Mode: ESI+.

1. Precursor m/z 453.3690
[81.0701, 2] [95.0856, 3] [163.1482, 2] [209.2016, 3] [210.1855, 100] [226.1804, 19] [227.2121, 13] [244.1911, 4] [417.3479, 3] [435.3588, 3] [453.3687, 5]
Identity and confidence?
Ion formula probably C26H49N2O4+. Estimated probability 0.87. Retention time: 9.9 min.
Peak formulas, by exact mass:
  453.3687: C26H49N2O4+ precursor
  227.2121: C13H27N2O+
  226.1804: C13H24NO2+
  210.1855: C13H24NO+

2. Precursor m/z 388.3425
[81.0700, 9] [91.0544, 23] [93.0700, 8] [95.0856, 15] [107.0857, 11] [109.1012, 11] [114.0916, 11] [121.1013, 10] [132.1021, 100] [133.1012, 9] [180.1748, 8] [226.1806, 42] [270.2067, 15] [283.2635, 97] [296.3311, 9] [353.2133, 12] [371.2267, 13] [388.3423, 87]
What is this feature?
Likely formula C22H45NO4 ([M+H]+, ion C22H46NO4+). Likely class: Fatty Acyls. Estimated probability 0.93. Retention time: 9.9 min.
Candidates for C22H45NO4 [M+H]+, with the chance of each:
  2-[bis(2-hydroxyethyl)amino]ethyl hexadecanoate, CCCCCCCCCCCCCCCC(=O)OCCN(CCO)CCO: 0.18
  something else: 0.82
Peak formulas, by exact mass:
  388.3423: C22H46NO4+ precursor
  296.3311: C20H42N+ (C2H4O4 lost)
  283.2635: C18H35O2+
  180.1748: C12H22N+
  133.1012: C10H13+
  132.1021: C6H14NO2+
  121.1013: C9H13+
  114.0916: C6H12NO+
  109.1012: C8H13+
  107.0857: C8H11+
  95.0856: C7H11+
  93.0700: C7H9+
  91.0544: C7H7+
  81.0700: C6H9+

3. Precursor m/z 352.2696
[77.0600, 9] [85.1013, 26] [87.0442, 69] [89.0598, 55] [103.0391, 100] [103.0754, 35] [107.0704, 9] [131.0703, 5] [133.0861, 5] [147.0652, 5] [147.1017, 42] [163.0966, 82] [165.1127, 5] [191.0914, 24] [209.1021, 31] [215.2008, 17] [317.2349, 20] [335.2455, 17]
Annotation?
Likely formula C17H34O6 ([M+NH4]+, ion C17H38NO6+). Estimated probability 0.96. Retention time: 9.9 min.
Candidates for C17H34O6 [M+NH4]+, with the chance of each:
  2-[2-[2-(2-nonoxyethoxy)ethoxy]ethoxy]acetic acid, CCCCCCCCCOCCOCCOCCOCC(=O)O: 0.44
  something else: 0.56
Peak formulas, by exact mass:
  215.2008: C13H27O2+
  209.1021: C8H17O6+
  191.0914: C8H15O5+
  165.1127: C7H17O4+
  163.0966: C7H15O4+
  147.1017: C7H15O3+
  147.0652: C6H11O4+
  133.0861: C6H13O3+
  131.0703: C6H11O3+
  107.0704: C4H11O3+
  103.0754: C5H11O2+
  103.0391: C4H7O3+
  89.0598: C4H9O2+
  87.0442: C4H7O2+
  85.1013: C6H13+
  77.0600: C3H9O2+

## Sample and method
Source given for the study: Ocean Environmental Samples
Acquired on: Q Exactive
Study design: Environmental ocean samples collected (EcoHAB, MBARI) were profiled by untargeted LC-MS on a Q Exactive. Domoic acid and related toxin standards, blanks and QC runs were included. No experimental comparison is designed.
Method: Q Exactive
Data set: 220420 EcoHABMBARI0421 EnvMetabOrbi
Tags: Ocean
